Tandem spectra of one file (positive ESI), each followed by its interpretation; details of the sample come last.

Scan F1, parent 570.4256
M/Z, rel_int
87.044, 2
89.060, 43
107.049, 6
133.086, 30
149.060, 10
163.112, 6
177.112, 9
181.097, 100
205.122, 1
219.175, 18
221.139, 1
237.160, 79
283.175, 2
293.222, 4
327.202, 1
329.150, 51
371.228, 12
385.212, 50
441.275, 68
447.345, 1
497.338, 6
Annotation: [M+NH4]+ of C34H52N2O4. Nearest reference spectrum Antioxidant 1024, CC(C)(C)c1cc(CCC(=O)NNC(=O)CCc2cc(C(C)(C)C)c(O)c(C(C)(C)C)c2)cc(C(C)(C)C)c1O; the fit is partial, so an isomer is as likely. Eluted at 6.0 min.
Peak formulas, by exact mass: 107.049 = C7H7O+ | 149.060 = C9H9O2+ | 163.112 = C11H15O+ | 181.097 = C9H13N2O2+ | 219.175 = C15H23O+ | 237.160 = C13H21N2O2+ | 329.150 = C18H21N2O4+ | 385.212 = C22H29N2O4+ | 441.275 = C26H37N2O4+ | 497.338 = C30H45N2O4+

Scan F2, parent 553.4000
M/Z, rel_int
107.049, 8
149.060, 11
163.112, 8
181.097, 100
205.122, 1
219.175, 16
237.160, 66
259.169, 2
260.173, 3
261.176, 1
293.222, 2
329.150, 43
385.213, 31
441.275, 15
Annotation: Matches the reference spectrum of Antioxidant 1024. Formula C34H52N2O4, ion [M+H]+, structure CC(C)(C)c1cc(CCC(=O)NNC(=O)CCc2cc(C(C)(C)C)c(O)c(C(C)(C)C)c2)cc(C(C)(C)C)c1O. Eluted at 6.0 min.
Peak formulas, by exact mass: 149.060 = C9H9O2+ | 163.112 = C11H15O+ | 181.097 = C9H13N2O2+ | 205.122 = C13H17O2+ | 219.175 = C15H23O+ (piece *Cc1cc(C(C)(C)C)c(O)c(C(C)(C)C)c1) | 237.160 = C13H21N2O2+ | 293.222 = C17H29N2O2+ (piece *NNC(=O)CCc1cc(C(C)(C)C)c(O)c(C(C)(C)C)c1) | 329.150 = C18H21N2O4+ | 385.213 = C22H29N2O4+ | 441.275 = C26H37N2O4+

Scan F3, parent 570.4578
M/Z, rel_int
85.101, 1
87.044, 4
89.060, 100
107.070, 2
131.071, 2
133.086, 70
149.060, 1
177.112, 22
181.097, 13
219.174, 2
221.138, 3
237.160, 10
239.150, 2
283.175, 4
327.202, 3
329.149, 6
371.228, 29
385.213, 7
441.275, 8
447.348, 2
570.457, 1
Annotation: Ion C29H64NO9+, likely [M+NH4]+ of C29H60O9; structure open. Likely class: Organooxygen compounds. Estimated probability 0.94. Eluted at 6.0 min.
Chance of each structure for C29H60O9 [M+NH4]+: CCCCCCCCCCCC(C)OCCOCCOCCOCCOCCOCCOCCOCCO: 26% | CCCCCCCCCCCCCOCCOCCOCCOCCOCCOCCOCCOCCO: 14% | CCCCCCCCCCC(CC)OCCOCCOCCOCCOCCOCCOCCOCCO (in silico): 4% | CCCCCCC(CCCCCC)OCCOCCOCCOCCOCCOCCOCCOCCO (in silico): 3% | other: 53%
Peak formulas, by exact mass: 89.060 = C4H9O2+ | 133.086 = C6H13O3+ | 177.112 = C8H17O4+ | 371.228 = C16H35O9+ | 570.457 = C29H64NO9+ (precursor)

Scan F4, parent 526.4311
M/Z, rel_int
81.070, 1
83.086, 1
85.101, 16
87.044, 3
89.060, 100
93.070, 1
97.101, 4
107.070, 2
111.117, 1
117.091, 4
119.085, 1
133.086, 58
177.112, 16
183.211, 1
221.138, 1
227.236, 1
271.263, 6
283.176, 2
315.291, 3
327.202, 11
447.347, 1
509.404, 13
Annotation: Ion C27H60NO8+, likely [M+NH4]+ of C27H56O8; structure open. Likely class: Organooxygen compounds. Estimated probability 0.96. Eluted at 6.1 min.
Chance of each structure for C27H56O8 [M+NH4]+: CCCCCCCCCCCCCOCCOCCOCCOCCOCCOCCOCCO: 19% | CCCCCCCCCCCC(C)OCCOCCOCCOCCOCCOCCOCCO (in silico): 10% | other: 71%
Peak formulas, by exact mass: 85.101 = C6H13+ | 117.091 = C6H13O2+ | 271.263 = C17H35O2+ | 327.202 = C14H31O8+ | 509.404 = C27H57O8+

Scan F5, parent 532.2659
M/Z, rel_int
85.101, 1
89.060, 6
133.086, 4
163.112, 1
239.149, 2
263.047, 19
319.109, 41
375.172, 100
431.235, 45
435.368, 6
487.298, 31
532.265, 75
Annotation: Unassigned. Eluted at 6.1 min.

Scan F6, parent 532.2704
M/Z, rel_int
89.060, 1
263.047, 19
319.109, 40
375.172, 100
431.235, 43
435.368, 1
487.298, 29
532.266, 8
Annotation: Unassigned. Eluted at 6.1 min.

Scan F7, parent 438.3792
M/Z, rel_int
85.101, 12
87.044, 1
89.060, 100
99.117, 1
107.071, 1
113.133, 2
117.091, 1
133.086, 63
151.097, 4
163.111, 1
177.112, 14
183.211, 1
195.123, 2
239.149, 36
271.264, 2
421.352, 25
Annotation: Ion C23H52NO6+, likely [M+NH4]+ of C23H48O6; structure open. Likely class: Organooxygen compounds. Estimated probability 0.99. Eluted at 6.1 min.
Chance of each structure for C23H48O6 [M+NH4]+: 2-[2-[2-[2-(2-tridecoxyethoxy)ethoxy]ethoxy]ethoxy]ethanol, CCCCCCCCCCCCCOCCOCCOCCOCCOCCO: 30% | other: 70%
Peak formulas, by exact mass: 85.101 = C6H13+ | 239.149 = C10H23O6+ | 421.352 = C23H49O6+

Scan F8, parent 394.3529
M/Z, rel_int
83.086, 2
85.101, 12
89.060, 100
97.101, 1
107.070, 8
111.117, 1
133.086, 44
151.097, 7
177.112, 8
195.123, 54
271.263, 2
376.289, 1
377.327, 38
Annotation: Ion C21H48NO5+, likely [M+NH4]+ of C21H44O5; structure open. Likely class: Organooxygen compounds. Estimated probability 0.96. Eluted at 6.1 min.
Chance of each structure for C21H44O5 [M+NH4]+: 2-[2-[2-(2-tridecoxyethoxy)ethoxy]ethoxy]ethanol, CCCCCCCCCCCCCOCCOCCOCCOCCO: 13% | 2-[2-[2-(2-tridecan-7-yloxyethoxy)ethoxy]ethoxy]ethanol, CCCCCCC(CCCCCC)OCCOCCOCCOCCO: 6% | CCCCCCCCCCCC(C)OCCOCCOCCOCCO (in silico): 4% | other: 77%
Peak formulas, by exact mass: 85.101 = C6H13+ | 107.070 = C4H11O3+ | 151.097 = C6H15O4+ | 195.123 = C8H19O5+ | 377.327 = C21H45O5+

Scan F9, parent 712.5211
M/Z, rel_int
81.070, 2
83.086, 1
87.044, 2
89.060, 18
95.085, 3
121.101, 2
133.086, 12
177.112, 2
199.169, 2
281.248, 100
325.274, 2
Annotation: Ion C36H74NO12+, likely [M+NH4]+ of C36H70O12; structure open. Likely class: Fatty Acyls. Estimated probability 0.97. Eluted at 6.2 min.
Chance of each structure for C36H70O12 [M+NH4]+: CCCCCCC(O)CC=CCCCCCCCC(=O)OCCOCCOCCOCCOCCOCCOCCOCCOCCO (in silico): 7% | CCCCCCC=CCCCCCCCC(=O)OCCOCCOCCOCCOCCOCCOCCOCCOCCOCCO (in silico): 3% | other: 90%
Peak formulas, by exact mass: 89.060 = C4H9O2+ | 133.086 = C6H13O3+ | 281.248 = C18H33O2+

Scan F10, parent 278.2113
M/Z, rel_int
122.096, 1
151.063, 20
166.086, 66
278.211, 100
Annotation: Best structure, with high confidence: 2-Ethylhexyl 4-(dimethylamino)benzoate, CCCCC(CC)COC(=O)c1ccc(N(C)C)cc1 (C17H27NO2, [M+H]+). Likely class: Benzene and substituted derivatives. Estimated probability 0.93. Eluted at 6.3 min.
Chance of each structure for C17H27NO2 [M+H]+: 2-Ethylhexyl 4-(dimethylamino)benzoate, CCCCC(CC)COC(=O)c1ccc(N(C)C)cc1: 93% | other: 7%
Peak formulas, by exact mass: 151.063 = C8H9NO2+• | 166.086 = C9H12NO2+ (piece *OC(=O)c1ccc(N(C)C)cc1) | 278.211 = C17H28NO2+ (precursor)

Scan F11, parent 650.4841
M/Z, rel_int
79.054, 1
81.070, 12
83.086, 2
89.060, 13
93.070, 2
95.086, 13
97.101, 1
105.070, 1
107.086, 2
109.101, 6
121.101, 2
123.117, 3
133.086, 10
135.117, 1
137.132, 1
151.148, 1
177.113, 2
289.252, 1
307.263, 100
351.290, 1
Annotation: Ion C34H68NO10+, likely [M+NH4]+ of C34H64O10; structure open. Likely class: Fatty Acyls. Estimated probability 0.94. Eluted at 6.4 min.
Chance of each structure for C34H64O10 [M+NH4]+: CCCCCC=CCC=CCCCCCCCC(=O)OCCOCCOCCOCCOCCOCCOCCOCCO (in silico): 19% | other: 81%
Peak formulas, by exact mass: 81.070 = C6H9+ | 95.086 = C7H11+ | 109.101 = C8H13+ | 307.263 = C20H35O2+

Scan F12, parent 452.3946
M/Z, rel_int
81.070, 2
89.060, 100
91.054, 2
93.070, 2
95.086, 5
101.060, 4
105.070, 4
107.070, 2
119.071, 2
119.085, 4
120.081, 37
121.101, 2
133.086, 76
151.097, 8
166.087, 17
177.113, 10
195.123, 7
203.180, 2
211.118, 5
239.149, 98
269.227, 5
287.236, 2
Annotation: Composition C24H54NO6+; not identified further. Likely class: Organooxygen compounds. Estimated probability 0.99. Eluted at 6.4 min.
Peak formulas, by exact mass: 95.086 = C7H11+ | 101.060 = C5H9O2+ | 151.097 = C6H15O4+ | 195.123 = C8H19O5+ | 211.118 = C8H19O6+ | 239.149 = C10H23O6+

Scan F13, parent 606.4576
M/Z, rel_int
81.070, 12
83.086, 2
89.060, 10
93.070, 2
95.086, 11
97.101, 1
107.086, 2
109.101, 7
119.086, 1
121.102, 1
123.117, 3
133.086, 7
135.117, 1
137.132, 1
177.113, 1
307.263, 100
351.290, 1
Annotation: Ion C32H64NO9+, likely [M+NH4]+ of C32H60O9; structure open. Likely class: Fatty Acyls. Estimated probability 0.90. Eluted at 6.4 min.
Chance of each structure for C32H60O9 [M+NH4]+: CCCCCC=CCC=CCCCCCCCC(=O)OCCOCCOCCOCCOCCOCCOCCO (in silico): 18% | other: 82%
Peak formulas, by exact mass: 81.070 = C6H9+ | 95.086 = C7H11+ | 109.101 = C8H13+ | 307.263 = C20H35O2+

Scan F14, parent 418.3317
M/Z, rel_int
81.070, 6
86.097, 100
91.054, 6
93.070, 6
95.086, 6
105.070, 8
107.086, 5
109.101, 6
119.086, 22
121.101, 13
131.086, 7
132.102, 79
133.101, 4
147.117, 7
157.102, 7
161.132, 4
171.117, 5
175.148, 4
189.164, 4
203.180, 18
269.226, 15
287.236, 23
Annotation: Ion C26H44NO3+, likely [M+H]+ of C26H43NO3; structure open. Likely class: Carboxylic acids and derivatives. Estimated probability 0.95. Eluted at 6.4 min.
Peak formulas, by exact mass: 81.070 = C6H9+ | 86.097 = C5H12N+ | 91.054 = C7H7+ | 93.070 = C7H9+ | 95.086 = C7H11+ | 105.070 = C8H9+ | 107.086 = C8H11+ | 109.101 = C8H13+ | 119.086 = C9H11+ | 121.101 = C9H13+ | 131.086 = C10H11+ | 132.102 = C6H14NO2+ | 133.101 = C10H13+ | 147.117 = C11H15+ | 157.102 = C12H13+ | 161.132 = C12H17+ | 171.117 = C13H15+ | 175.148 = C13H19+ | 189.164 = C14H21+ | 203.180 = C15H23+ | 269.226 = C20H29+ | 287.236 = C20H31O+

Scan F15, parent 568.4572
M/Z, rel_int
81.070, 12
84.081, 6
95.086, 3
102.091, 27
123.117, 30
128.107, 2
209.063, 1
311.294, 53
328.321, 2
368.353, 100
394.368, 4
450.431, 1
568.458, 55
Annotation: Composition C33H62NO6+; not identified further. Likely class: Fatty Acyls. Estimated probability 0.99. Eluted at 6.4 min.
Peak formulas, by exact mass: 81.070 = C6H9+ | 84.081 = C5H10N+ | 102.091 = C5H12NO+ | 123.117 = C9H15+ | 311.294 = C20H39O2+ | 368.353 = C23H46NO2+ | 568.458 = C33H62NO6+ (precursor)

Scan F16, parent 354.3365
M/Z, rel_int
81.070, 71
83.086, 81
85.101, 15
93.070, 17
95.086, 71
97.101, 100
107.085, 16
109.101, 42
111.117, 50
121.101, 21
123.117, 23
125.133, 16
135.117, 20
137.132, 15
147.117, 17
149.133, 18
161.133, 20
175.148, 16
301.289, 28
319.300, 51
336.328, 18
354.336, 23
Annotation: Composition C22H44NO2+; not identified further. Estimated probability 0.96. Eluted at 6.4 min.
Peak formulas, by exact mass: 81.070 = C6H9+ | 83.086 = C6H11+ | 85.101 = C6H13+ | 93.070 = C7H9+ | 95.086 = C7H11+ | 97.101 = C7H13+ | 107.085 = C8H11+ | 109.101 = C8H13+ | 111.117 = C8H15+ | 121.101 = C9H13+ | 123.117 = C9H15+ | 125.133 = C9H17+ | 135.117 = C10H15+ | 137.132 = C10H17+ | 147.117 = C11H15+ | 149.133 = C11H17+ | 161.133 = C12H17+ | 175.148 = C13H19+ | 301.289 = C22H37+ | 319.300 = C22H39O+ | 354.336 = C22H44NO2+ (precursor)

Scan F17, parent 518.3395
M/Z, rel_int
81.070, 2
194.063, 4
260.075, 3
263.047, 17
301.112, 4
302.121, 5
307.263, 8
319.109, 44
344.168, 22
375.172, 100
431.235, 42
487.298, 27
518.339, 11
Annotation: Not annotated. Eluted at 6.5 min.

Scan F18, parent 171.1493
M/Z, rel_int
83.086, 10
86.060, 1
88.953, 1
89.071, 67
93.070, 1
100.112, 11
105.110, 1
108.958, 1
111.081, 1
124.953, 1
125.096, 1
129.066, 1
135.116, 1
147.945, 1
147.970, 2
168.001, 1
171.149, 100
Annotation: Ion C9H19N2O+, likely [M+H]+ of C9H18N2O; structure open. Estimated probability 0.97. Eluted at 6.6 min.
Chance of each structure for C9H18N2O [M+H]+: 1-Cyclohexyl-3-ethylurea, CCNC(=O)NC1CCCCC1: 24% | 2-amino-N-cyclohexylpropanamide, CC(N)C(=O)NC1CCCCC1: 7% | other: 69%
Peak formulas, by exact mass: 83.086 = C6H11+ | 89.071 = C3H9N2O+ | 100.112 = C6H14N+ | 171.149 = C9H19N2O+ (precursor)

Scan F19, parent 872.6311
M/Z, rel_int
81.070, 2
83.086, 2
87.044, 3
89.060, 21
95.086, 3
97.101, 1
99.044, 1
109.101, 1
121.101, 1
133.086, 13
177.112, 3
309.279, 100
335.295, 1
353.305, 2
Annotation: Ion C44H90NO15+, likely [M+NH4]+ of C44H86O15; structure open. Estimated probability 0.93. Eluted at 6.6 min.
Chance of each structure for C44H86O15 [M+NH4]+: CCCCCCCCC=CCCCCCCCC(=O)OCCOCCOCCOCCOCCOCCOCCOCCOCCOCCOCCOCCOCCO (in silico): 20% | other: 80%
Peak formulas, by exact mass: 89.060 = C4H9O2+ | 133.086 = C6H13O3+ | 309.279 = C20H37O2+

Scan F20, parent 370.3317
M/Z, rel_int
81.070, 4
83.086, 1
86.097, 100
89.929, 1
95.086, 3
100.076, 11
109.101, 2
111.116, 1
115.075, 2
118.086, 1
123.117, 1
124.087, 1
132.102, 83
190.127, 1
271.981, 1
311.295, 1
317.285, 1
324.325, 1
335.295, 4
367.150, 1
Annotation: Ion C22H44NO3+, likely [M+H]+ of C22H43NO3; structure open. Likely class: Carboxylic acids and derivatives. Estimated probability 0.99. Eluted at 6.6 min.
Chance of each structure for C22H43NO3 [M+H]+: Leu-C16:0, CCCCCCCCCCCCCCCC(=O)NC(CC(C)C)C(=O)O: 30% | N-Palmitoyl isoleucine, CCCCCCCCCCCCCCCC(=O)NC(C(=O)O)C(C)CC: 9% | other: 61%
Peak formulas, by exact mass: 86.097 = C5H12N+ | 100.076 = C5H10NO+ | 132.102 = C6H14NO2+

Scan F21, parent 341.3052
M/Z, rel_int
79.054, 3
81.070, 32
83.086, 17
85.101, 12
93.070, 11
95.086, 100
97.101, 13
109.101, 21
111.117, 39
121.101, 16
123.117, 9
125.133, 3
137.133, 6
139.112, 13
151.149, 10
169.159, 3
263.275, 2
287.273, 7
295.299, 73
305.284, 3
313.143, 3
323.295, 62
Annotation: Ion C21H41O3+, likely [M+H]+ of C21H40O3; structure open. Likely class: Fatty Acyls. Estimated probability 0.98. Eluted at 6.7 min.
Chance of each structure for C21H40O3 [M+H]+: 11-oxohenicosanoic acid, CCCCCCCCCCC(=O)CCCCCCCCCC(=O)O: 13% | other: 87%
Peak formulas, by exact mass: 81.070 = C6H9+ | 83.086 = C6H11+ | 85.101 = C6H13+ | 93.070 = C7H9+ | 95.086 = C7H11+ | 97.101 = C7H13+ | 109.101 = C8H13+ | 111.117 = C8H15+ | 121.101 = C9H13+ | 123.117 = C9H15+ | 137.133 = C10H17+ | 139.112 = C9H15O+ | 151.149 = C11H19+ | 287.273 = C21H35+ | 295.299 = C20H39O+ | 323.295 = C21H39O2+

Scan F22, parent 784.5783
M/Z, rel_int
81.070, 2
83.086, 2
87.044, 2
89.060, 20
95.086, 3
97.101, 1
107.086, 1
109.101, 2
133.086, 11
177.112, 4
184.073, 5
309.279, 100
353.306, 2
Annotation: Ion C40H82NO13+, likely [M+NH4]+ of C40H78O13; structure open. Estimated probability 0.97. Eluted at 6.7 min.
Chance of each structure for C40H78O13 [M+NH4]+: CCCCCCCCC=CCCCCCCCC(=O)OCCOCCOCCOCCOCCOCCOCCOCCOCCOCCOCCO (in silico): 20% | other: 80%
Peak formulas, by exact mass: 89.060 = C4H9O2+ | 133.086 = C6H13O3+ | 309.279 = C20H37O2+

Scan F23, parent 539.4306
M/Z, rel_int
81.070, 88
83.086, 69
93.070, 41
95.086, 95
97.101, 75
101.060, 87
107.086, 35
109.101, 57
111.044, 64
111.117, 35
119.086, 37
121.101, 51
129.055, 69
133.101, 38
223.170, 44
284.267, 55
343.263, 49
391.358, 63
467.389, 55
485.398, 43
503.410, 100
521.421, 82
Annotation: Best ion formula, uncertain: C32H59O6+. This ion alone may not settle the call. Estimated probability 0.62. Eluted at 6.7 min.
Peak formulas, by exact mass: 81.070 = C6H9+ | 83.086 = C6H11+ | 93.070 = C7H9+ | 95.086 = C7H11+ | 97.101 = C7H13+ | 101.060 = C5H9O2+ | 107.086 = C8H11+ | 109.101 = C8H13+ | 111.044 = C6H7O2+ | 111.117 = C8H15+ | 119.086 = C9H11+ | 121.101 = C9H13+ | 129.055 = C6H9O3+ | 133.101 = C10H13+ | 223.170 = C14H23O2+ | 391.358 = C26H47O2+ | 467.389 = C32H51O2+ | 485.398 = C32H53O3+ | 503.410 = C32H55O4+ | 521.421 = C32H57O5+

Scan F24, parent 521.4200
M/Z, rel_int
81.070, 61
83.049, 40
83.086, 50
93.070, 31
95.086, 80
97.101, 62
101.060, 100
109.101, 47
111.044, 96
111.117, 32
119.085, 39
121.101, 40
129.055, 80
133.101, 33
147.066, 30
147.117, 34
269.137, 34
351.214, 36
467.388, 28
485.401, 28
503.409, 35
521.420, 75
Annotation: Best ion formula, uncertain: C32H57O5+. Estimated probability 0.72. Eluted at 6.7 min.
Peak formulas, by exact mass: 81.070 = C6H9+ | 83.049 = C5H7O+ | 83.086 = C6H11+ | 93.070 = C7H9+ | 95.086 = C7H11+ | 97.101 = C7H13+ | 101.060 = C5H9O2+ | 109.101 = C8H13+ | 111.044 = C6H7O2+ | 111.117 = C8H15+ | 119.085 = C9H11+ | 121.101 = C9H13+ | 129.055 = C6H9O3+ | 133.101 = C10H13+ | 147.066 = C6H11O4+ | 147.117 = C11H15+ | 467.388 = C32H51O2+ | 485.401 = C32H53O3+ | 503.409 = C32H55O4+ | 521.420 = C32H57O5+ (precursor)

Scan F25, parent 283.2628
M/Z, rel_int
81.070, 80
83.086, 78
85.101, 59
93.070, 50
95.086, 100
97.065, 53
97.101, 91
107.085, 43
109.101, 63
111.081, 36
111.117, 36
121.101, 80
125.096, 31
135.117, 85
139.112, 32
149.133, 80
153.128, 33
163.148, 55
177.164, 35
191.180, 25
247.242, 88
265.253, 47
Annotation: Composition C18H35O2+; not identified further. Estimated probability 1.00. Eluted at 6.8 min.
Peak formulas, by exact mass: 81.070 = C6H9+ | 83.086 = C6H11+ | 85.101 = C6H13+ | 93.070 = C7H9+ | 95.086 = C7H11+ | 97.065 = C6H9O+ | 97.101 = C7H13+ | 107.085 = C8H11+ | 109.101 = C8H13+ | 111.081 = C7H11O+ | 111.117 = C8H15+ | 121.101 = C9H13+ | 125.096 = C8H13O+ | 135.117 = C10H15+ | 139.112 = C9H15O+ | 149.133 = C11H17+ | 153.128 = C10H17O+ | 247.242 = C18H31+ | 265.253 = C18H33O+

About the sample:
Organism: Homo sapiens
MS platform: Q Exactive
Extract: methanol-water (1:1)
Method: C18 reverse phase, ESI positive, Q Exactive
Material: tooth powder
Clinical group: no disease reported
Data set: phase2 1000 teeth
Keywords: Teeth, Stains
Accession: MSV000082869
